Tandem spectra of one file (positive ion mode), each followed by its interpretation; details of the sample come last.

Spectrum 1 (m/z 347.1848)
strong (>30%): 347.1849 [precursor]
medium (5-30%): 329.1749 [C20H25O4+ loss of H2O] 283.1692 [C19H23O2+ loss of CH2O2 + H2O] 301.1800 [C19H25O3+ loss of CH2O2] 231.1378 [C15H19O2+]
weak (<5%): 269.1894 179.0705 [C10H11O3+] 287.2011 287.1297 241.1222 [C16H17O2+] 329.2104 255.1747 [C18H23O+ loss of C2H4O4] 187.1113 [C13H15O+] 107.0860 [C8H11+] 185.1327 [C14H17+] 227.1071 [C15H15O2+] 213.1278 [C15H17O+] 265.1581
Annotation: The ion is C20H27O5+. (p = 0.99). tR 5.5 min.

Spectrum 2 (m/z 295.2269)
strong (>30%): 277.2161 [C18H29O2+ loss of H2O] 151.1118 [C10H15O+] 81.0705 [C6H9+] 95.0861 [C7H11+]
medium (5-30%): 93.0704 [C7H9+] 99.0809 [C6H11O+] 295.2261 [precursor] 109.1015 [C8H13+] 107.0859 [C8H11+] 121.1015 [C9H13+] 259.2057 [C18H27O+ loss of 2 H2O] 163.1118 [C11H15O+] 125.0963 [C8H13O+] 97.1017 [C7H13+] 137.0962 [C9H13O+] 133.1015 [C10H13+] 119.0859 [C9H11+] 135.1169 [C10H15+]
Annotation: The ion is C18H31O3+. (p = 1.00). tR 5.5 min.

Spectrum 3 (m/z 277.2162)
strong (>30%): 277.2164 [precursor]
medium (5-30%): 93.0704 [C7H9+] 107.0859 [C8H11+] 135.1170 [C10H15+] 121.1015 [C9H13+] 81.0705 [C6H9+] 95.0861 [C7H11+] 259.2057 [C18H27O+ loss of H2O] 147.1171 [C11H15+] 149.1325 [C11H17+] 109.1017 [C8H13+] 133.1010 [C10H13+] 105.0704 [C8H9+] 79.0550 [C6H7+] 161.1328 [C12H17+] 163.1116 [C11H15O+] 119.0859 [C9H11+] 151.1117 [C10H15O+]
Annotation: The ion is C18H29O2+. (p = 1.00). tR 5.5 min.

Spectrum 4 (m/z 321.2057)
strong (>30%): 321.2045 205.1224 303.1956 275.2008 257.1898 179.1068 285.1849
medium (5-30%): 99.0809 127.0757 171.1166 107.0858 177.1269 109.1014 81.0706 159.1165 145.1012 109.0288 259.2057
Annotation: Unassigned. tR 5.5 min.

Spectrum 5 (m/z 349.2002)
strong (>30%): 257.1901 [C18H25O+ loss of C2H4O4] 349.2000 [precursor]
medium (5-30%): 171.1169 [C13H15+] 285.1849 [C19H25O2+ loss of CH2O2 + H2O] 331.1906 [C20H27O4+ loss of H2O] 217.1225 [C14H17O2+] 239.1797 [C18H23+] 173.1328 [C13H17+] 303.1958 [C19H27O3+ loss of CH2O2] 159.1171 [C12H15+] 271.2056 [C19H27O+ loss of CH2O4]
weak (<5%): 215.1433 [C15H19O+] 229.1225 147.1166 241.1958 83.0862
Annotation: Ion C20H29O5+, likely [M+H]+ of C20H28O5; structure open. (p = 0.91). tR 5.6 min.
Candidates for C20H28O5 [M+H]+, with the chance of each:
  0.30 Gibberellin A14, C=C1CC23CC1CCC2C1(C)CCC(O)C(C)(C(=O)O)C1C3C(=O)O
  0.70 other

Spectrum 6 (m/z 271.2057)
strong (>30%): 271.2058 [precursor] 253.1954 [C19H25+ loss of H2O] 159.1168 [C12H15+] 211.1483 [C16H19+ loss of C3H8O] 155.0856 [C12H11+] 171.1170 [C13H15+] 197.1328 [C15H17+ loss of C4H10O] 95.0861 [C7H11+] 173.1326 [C13H17+ loss of C6H10O]
medium (5-30%): 109.1016 [C8H13+] 85.0653 [C5H9O+] 213.1640 [C16H21+ loss of C3H6O] 81.0706 [C6H9+] 183.1172 [C14H15+ loss of C5H12O] 131.0856 [C10H11+] 243.2106 [C18H27+ loss of CO] 169.1006 [C13H13+] 201.1638 [C15H21+ loss of C4H6O]
Annotation: The ion is C19H27O+. (p = 1.00). tR 5.6 min.

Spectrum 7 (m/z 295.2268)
strong (>30%): 277.2161 [C18H29O2+ loss of H2O] 295.2277 [precursor] 221.1173 81.0705 [C6H9+]
medium (5-30%): 93.0703 [C7H9+] 107.0859 [C8H11+] 151.1117 [C10H15O+] 85.0290 [C4H5O2+] 95.0860 [C7H11+] 109.1016 [C8H13+] 121.1016 [C9H13+] 133.1014 [C10H13+] 135.1169 [C10H15+] 99.0810 [C6H11O+] 83.0861 [C6H11+] 97.1017 [C7H13+] 119.0859 [C9H11+] 125.0964 [C8H13O+]
Annotation: The ion is C18H31O3+. (p = 1.00). tR 5.6 min.

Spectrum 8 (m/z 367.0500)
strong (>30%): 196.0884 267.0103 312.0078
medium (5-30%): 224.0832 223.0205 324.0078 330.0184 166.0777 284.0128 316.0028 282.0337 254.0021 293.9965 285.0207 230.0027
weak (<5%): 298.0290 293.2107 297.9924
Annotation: Unknown. tR 5.6 min.

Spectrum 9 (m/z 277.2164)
strong (>30%): 277.2165 [precursor]
medium (5-30%): 93.0705 [C7H9+] 107.0860 [C8H11+] 121.1015 [C9H13+] 135.1169 [C10H15+] 95.0861 [C7H11+] 81.0706 [C6H9+] 259.2059 [C18H27O+ loss of H2O] 133.1012 [C10H13+] 79.0549 [C6H7+] 119.0860 [C9H11+] 147.1172 [C11H15+] 149.1330 [C11H17+] 161.1325 [C12H17+] 91.0547 [C7H7+] 109.1017 [C8H13+] 105.0700 [C8H9+] 151.1122 [C10H15O+]
Annotation: The ion is C18H29O2+. (p = 1.00). tR 5.7 min.

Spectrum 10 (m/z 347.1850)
strong (>30%): 347.1845 [precursor] 219.1016 [C13H15O3+]
medium (5-30%): 231.1017 [C14H15O3+] 329.2682 301.1804 [C19H25O3+ loss of CH2O2]
weak (<5%): 121.1015 [C9H13+] 237.2217 83.0862 [C6H11+] 205.0858 [C12H13O3+] 97.1014 [C7H13+] 245.1181 [C15H17O3+] 219.2120 81.0704 [C6H9+] 283.1694 [C19H23O2+ loss of CH2O2 + H2O] 95.0859 [C7H11+] 93.0703 [C7H9+] 135.1167 [C10H15+] 149.1324 [C11H17+]
Annotation: Ion C20H27O5+, likely [M+H]+ of C20H26O5; structure open. (p = 0.77). tR 5.7 min.

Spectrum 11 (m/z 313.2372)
strong (>30%): 295.2267 [C18H31O3+ loss of H2O] 277.2162 [C18H29O2+ loss of 2 H2O] 179.1432 [C12H19O+]
medium (5-30%): 81.0705 [C6H9+] 95.0861 [C7H11+] 83.0862 [C6H11+] 109.1016 [C8H13+] 133.1013 [C10H13+] 127.1119 [C8H15O+] 125.0965 [C8H13O+] 107.0860 [C8H11+] 147.1170 [C11H15+] 93.0704 [C7H9+] 119.0858 [C9H11+] 231.2104 105.0703 [C8H9+] 249.2211 [C17H29O+ loss of CH2O2 + H2O] 123.1171 [C9H15+]
Annotation: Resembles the [M+H]+ spectrum of FA 18:2;O (m/z 297.2424); the precursor differs by +O. So [M+H]+ of C18H32O4. The link is tentative. tR 5.7 min.

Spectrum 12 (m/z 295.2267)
strong (>30%): 295.2267 [precursor] 277.2162 [C18H29O2+ loss of H2O] 179.1432 [C12H19O+] 81.0705 [C6H9+] 93.0704 [C7H9+]
medium (5-30%): 95.0861 [C7H11+] 133.1014 [C10H13+] 107.0860 [C8H11+] 83.0862 [C6H11+] 151.1119 [C10H15O+] 109.1015 [C8H13+] 147.1170 [C11H15+] 119.0858 [C9H11+] 97.1017 [C7H13+] 79.0549 [C6H7+] 125.0964 [C8H13O+] 121.1015 [C9H13+] 135.1171 [C10H15+]
Annotation: The ion is C18H31O3+. (p = 1.00). tR 5.7 min.

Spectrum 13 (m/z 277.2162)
strong (>30%): 277.2164 [precursor] 93.0704 [C7H9+]
medium (5-30%): 107.0860 [C8H11+] 81.0706 [C6H9+] 121.1016 [C9H13+] 135.1170 [C10H15+] 95.0860 [C7H11+] 259.2059 [C18H27O+ loss of H2O] 133.1014 [C10H13+] 147.1169 [C11H15+] 105.0704 [C8H9+] 149.1326 [C11H17+] 119.0858 [C9H11+] 79.0548 [C6H7+] 161.1322 [C12H17+] 109.1018 [C8H13+] 231.1749 [C16H23O+ loss of C2H6O] 241.1949 [C18H25+ loss of 2 H2O]
Annotation: The ion is C18H29O2+. (p = 1.00). tR 5.7 min.

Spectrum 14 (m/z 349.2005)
strong (>30%): 257.1900 [C18H25O+ loss of C2H4O4] 349.1997 [precursor]
medium (5-30%): 331.1907 [C20H27O4+ loss of H2O] 285.1850 [C19H25O2+ loss of CH2O2 + H2O] 171.1169 [C13H15+] 239.1794 [C18H23+] 217.1228 [C14H17O2+] 159.1171 [C12H15+] 173.1324 [C13H17+] 303.1959 [C19H27O3+ loss of CH2O2]
weak (<5%): 215.1430 [C15H19O+] 229.1232 [C15H17O2+] 271.2055 83.0860 169.1011 197.1323
Annotation: Ion C20H29O5+, likely [M+H]+ of C20H28O5; structure open. (p = 0.92). tR 5.8 min.
Candidates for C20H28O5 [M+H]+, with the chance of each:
  0.30 Gibberellin A14, C=C1CC23CC1CCC2C1(C)CCC(O)C(C)(C(=O)O)C1C3C(=O)O
  0.70 other

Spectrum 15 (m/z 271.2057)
strong (>30%): 271.2057 [precursor] 159.1170 [C12H15+] 253.1954 [C19H25+ loss of H2O] 211.1481 [C16H19+ loss of C3H8O] 171.1168 [C13H15+] 243.2108 [C18H27+ loss of CO] 197.1326 [C15H17+ loss of C4H10O] 155.0856 [C12H11+] 173.1326 [C13H17+ loss of C6H10O] 95.0860 [C7H11+] 189.1276 [C13H17O+ loss of C6H10] 225.1638 [C17H21+ loss of C2H6O]
medium (5-30%): 213.1633 [C16H21+ loss of C3H6O] 169.1015 [C13H13+] 201.1634 [C15H21+ loss of C4H6O] 85.0656 [C5H9O+] 109.1014 [C8H13+] 161.1325 [C12H17+]
Annotation: The ion is C19H27O+. (p = 1.00). tR 5.8 min.

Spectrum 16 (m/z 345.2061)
strong (>30%): 345.2061 [precursor] 203.1068 [C13H15O2+]
medium (5-30%): 243.1745 [C17H23O+] 285.1851 [C19H25O2+ loss of C2H4O2] 243.1378 [C16H19O2+] 229.1223 [C15H17O2+] 313.1071 215.1068 [C14H15O2+]
weak (<5%): 187.0759 [C12H11O2+] 267.1752 [C19H23O+ loss of C2H6O3] 81.0705 225.1268 95.0862
Annotation: Ion C21H29O4+, likely [M+H]+ of C21H28O4; structure open. Likely class: Prenol lipids. (p = 0.96). tR 5.8 min.
Candidates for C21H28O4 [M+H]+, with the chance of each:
  0.13 COC(=O)C1(C)CCCC2(C)c3cc(O)c(C(C)C)cc3C(=O)CC12
  0.10 COC(=O)C1(C)CCCC2(C)c3cc(OC)c(C(C)=O)cc3CCC12
  0.05 COC(=O)C1(C)CCCC2(C)c3ccc(C(C)C)cc3OC(=O)CC12
  0.72 other

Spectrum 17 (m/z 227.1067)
strong (>30%): 227.1067 [precursor]
medium (5-30%): 117.0702 [C9H9+] 149.0599 [C9H9O2+ loss of C6H6] 91.0548 [C7H7+] 121.0650 [C8H9O+] 143.0856 [C11H11+ loss of C4H4O2] 167.0854 [C13H11+ loss of C2H4O2] 129.0700 [C10H9+ loss of C5H6O2] 135.0443 [C8H7O2+ loss of C7H8]
weak (<5%): 212.0830 [C14H12O2+•] 195.0806 [C14H11O+ loss of CH4O] 131.0856 [C10H11+ loss of C5H4O2] 103.0546 [C8H7+] 123.0439 [C7H7O2+] 105.0702 [C8H9+] 194.0734 181.1012 [C14H13+ loss of CH2O2] 141.0697 [C11H9+ loss of C4H6O2]
Annotation: The ion is C15H15O2+. (p = 1.00). tR 5.8 min.

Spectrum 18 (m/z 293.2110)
strong (>30%): 293.2107 [precursor] 151.1119 [C10H15O+] 95.0497 [C6H7O+]
medium (5-30%): 275.2004 [C18H27O2+ loss of H2O] 223.1330 [C13H19O3+ loss of C5H10] 163.1116 [C11H15O+] 95.0862 [C7H11+] 81.0705 [C6H9+] 149.0962 [C10H13O+] 93.0703 [C7H9+] 177.1279 [C12H17O+] 119.0858 [C9H11+] 137.0961 [C9H13O+] 109.1017 [C8H13+] 123.0806 [C8H11O+] 229.0745 159.1170 [C12H15+] 133.1014 [C10H13+]
Annotation: The ion is C18H29O3+. (p = 1.00). tR 5.8 min.

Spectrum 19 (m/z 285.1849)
strong (>30%): 225.1275 [C16H17O+ loss of C3H8O] 85.0654 [C5H9O+] 267.1743 [C19H23O+ loss of H2O]
medium (5-30%): 285.1859 [precursor] 197.1324 [C15H17+ loss of C4H8O2] 224.1199 [C16H16O+•] 207.1167 [C16H15+ loss of C3H10O2] 155.0859 [C12H11+] 239.1793 [C18H23+ loss of CH2O2] 197.0961 [C14H13O+ loss of C5H12O]
weak (<5%): 109.1015 [C8H13+] 95.0863 183.0814 210.1047
Annotation: The ion is C19H25O2+. (p = 1.00). tR 5.8 min.

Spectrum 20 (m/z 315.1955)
strong (>30%): 315.1952 [precursor] 269.1900 [C19H25O+ loss of CH2O2] 227.1431 [C16H19O+ loss of C4H8O2]
medium (5-30%): 149.0962 [C10H13O+] 171.0805 [C12H11O+] 213.1276 [C15H17O+] 297.1850 [C20H25O2+ loss of H2O] 241.1951 [C18H25+ loss of C2H2O3] 255.1380 [C17H19O2+ loss of C3H8O] 187.1119 [C13H15O+] 175.1118 [C12H15O+] 147.0806 [C10H11O+] 95.0860 [C7H11+] 199.1480 [C15H19+] 81.0705 [C6H9+] 197.1328 [C15H17+] 251.1796 [C19H23+ loss of CH2O2 + H2O] 237.1275 [C17H17O+ loss of C3H10O2]
Annotation: Ion C20H27O3+, likely [M+H]+ of C20H26O3; structure open. Likely class: Prenol lipids. (p = 0.93). tR 5.8 min.

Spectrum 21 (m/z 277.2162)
strong (>30%): 277.2162 [precursor]
medium (5-30%): 93.0705 [C7H9+] 121.1015 [C9H13+] 81.0703 [C6H9+] 133.1015 [C10H13+] 135.1172 [C10H15+] 259.2054 [C18H27O+ loss of H2O] 107.0861 [C8H11+] 147.1170 [C11H15+] 95.0859 [C7H11+] 193.1222 [C12H17O2+ loss of C6H12] 217.1950 [C16H25+ loss of C2H4O2] 119.0858 [C9H11+] 79.0549 [C6H7+] 149.1327 [C11H17+] 161.1325 [C12H17+] 105.0704 [C8H9+] 91.0549 [C7H7+]
Annotation: The ion is C18H29O2+. (p = 1.00). tR 5.8 min.

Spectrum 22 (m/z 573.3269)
strong (>30%): 227.1279 [C12H19O4+] 213.1122 [C11H17O4+] 125.0964 [C8H13O+] 385.2220 [C20H33O7+] 189.1123 [C9H17O4+] 97.1017 [C7H13+] 399.2384 [C21H35O7+] 555.3164 [C29H47O10+ loss of H2O] 83.0861 [C6H11+]
medium (5-30%): 109.1016 [C8H13+] 401.2170 [C20H33O8+] 175.0967 [C8H15O4+] 383.2064 [C20H31O7+] 95.0861 [C7H11+] 111.0808 [C7H11O+] 171.1016 [C9H15O3+] 537.3055 [C29H45O9+ loss of 2 H2O] 157.0862 [C8H13O3+]
Annotation: Precursor ion composition C29H49O11+; no structure assigned. tR 5.8 min.

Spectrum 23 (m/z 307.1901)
strong (>30%): 289.1800 [C18H25O3+ loss of H2O] 307.1894 [precursor] 123.0807 [C8H11O+] 151.0755 [C9H11O2+] 165.0911 [C10H13O2+] 271.1695 [C18H23O2+ loss of 2 H2O] 105.0704 [C8H9+] 229.0019 95.0861 [C7H11+]
medium (5-30%): 99.0810 [C6H11O+] 191.1061 [C12H15O2+] 81.0705 [C6H9+] 167.1067 [C10H15O2+] 93.0705 [C7H9+] 205.1222 [C13H17O2+] 109.1017 [C8H13+] 79.0548 [C6H7+] 173.0962 [C12H13O+]
Annotation: The ion is C18H27O4+. (p = 1.00). tR 5.9 min.

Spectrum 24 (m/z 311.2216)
strong (>30%): 293.2112 [C18H29O3+ loss of H2O]
medium (5-30%): 95.0860 [C7H11+] 275.2007 [C18H27O2+ loss of 2 H2O] 81.0706 [C6H9+] 109.1015 [C8H13+] 265.2170 [C17H29O2+ loss of CH2O2] 93.0705 [C7H9+] 107.0860 [C8H11+] 125.0966 [C8H13O+] 121.1016 [C9H13+]
weak (<5%): 99.0810 [C6H11O+] 137.0964 [C9H13O+] 97.1017 [C7H13+] 79.0547 [C6H7+] 119.0859 [C9H11+] 151.1122 [C10H15O+] 133.1014 83.0862
Annotation: The ion is C18H31O4+. (p = 1.00). tR 5.9 min.

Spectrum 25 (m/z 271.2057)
strong (>30%): 271.2057 [precursor] 131.0857 [C10H11+] 157.1013 [C12H13+] 171.1169 [C13H15+] 253.1953 [C19H25+ loss of H2O] 197.1323 [C15H17+ loss of C4H10O] 109.1015 [C8H13+] 183.1172 [C14H15+ loss of C5H12O] 211.1485 [C16H19+ loss of C3H8O]
medium (5-30%): 95.0860 [C7H11+] 165.0931 174.0979 145.1015 [C11H13+] 159.1169 [C12H15+] 81.0704 [C6H9+] 119.0858 [C9H11+] 133.1016 [C10H13+] 143.0856 [C11H11+]
Annotation: The ion is C19H27O+. Likely class: Prenol lipids. (p = 1.00). tR 5.9 min.

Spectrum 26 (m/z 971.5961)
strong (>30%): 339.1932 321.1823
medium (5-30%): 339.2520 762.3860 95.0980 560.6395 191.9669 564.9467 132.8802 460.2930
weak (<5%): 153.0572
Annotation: No confident match or formula. tR 5.9 min.

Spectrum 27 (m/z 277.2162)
strong (>30%): 277.2166 [precursor] 135.1170 [C10H15+] 93.0705 [C7H9+] 107.0860 [C8H11+] 121.1015 [C9H13+] 149.1327 [C11H17+]
medium (5-30%): 95.0861 [C7H11+] 81.0706 [C6H9+] 79.0549 [C6H7+] 133.1012 [C10H13+] 109.1018 [C8H13+] 119.0858 [C9H11+] 105.0705 [C8H9+] 147.1173 [C11H15+] 91.0548 [C7H7+] 163.1484 [C12H19+] 161.1326 [C12H17+] 259.2039
Annotation: The ion is C18H29O2+. (p = 1.00). tR 6.0 min.

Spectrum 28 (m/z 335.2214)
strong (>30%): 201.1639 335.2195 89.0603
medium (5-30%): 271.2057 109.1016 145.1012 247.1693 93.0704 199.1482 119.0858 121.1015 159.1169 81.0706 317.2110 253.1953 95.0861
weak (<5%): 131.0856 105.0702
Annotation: Unassigned. tR 6.0 min.

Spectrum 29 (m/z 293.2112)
strong (>30%): 293.2111 [precursor] 95.0497 [C6H7O+] 151.1119 [C10H15O+] 275.2007 [C18H27O2+ loss of H2O] 223.1330 [C13H19O3+ loss of C5H10]
medium (5-30%): 163.1119 [C11H15O+] 149.0962 [C10H13O+] 81.0705 [C6H9+] 177.1276 [C12H17O+] 95.0860 [C7H11+] 145.1015 [C11H13+] 107.0860 [C8H11+] 119.0858 [C9H11+] 93.0704 [C7H9+] 159.1170 [C12H15+] 91.0549 [C7H7+] 123.0808 [C8H11O+] 109.1017 [C8H13+]
Annotation: The ion is C18H29O3+. (p = 1.00). tR 6.0 min.

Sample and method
Source: Mus musculus
MS platform: Q Exactive
Preparation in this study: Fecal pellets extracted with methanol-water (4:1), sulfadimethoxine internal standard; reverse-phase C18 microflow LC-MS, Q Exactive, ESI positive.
Sample metadata: method: C18 reverse phase, ESI positive, Q Exactive, microflow; material: feces; extract: methanol-water (4:1)
Dataset: 09182020 Mouse diet study microflow
MassIVE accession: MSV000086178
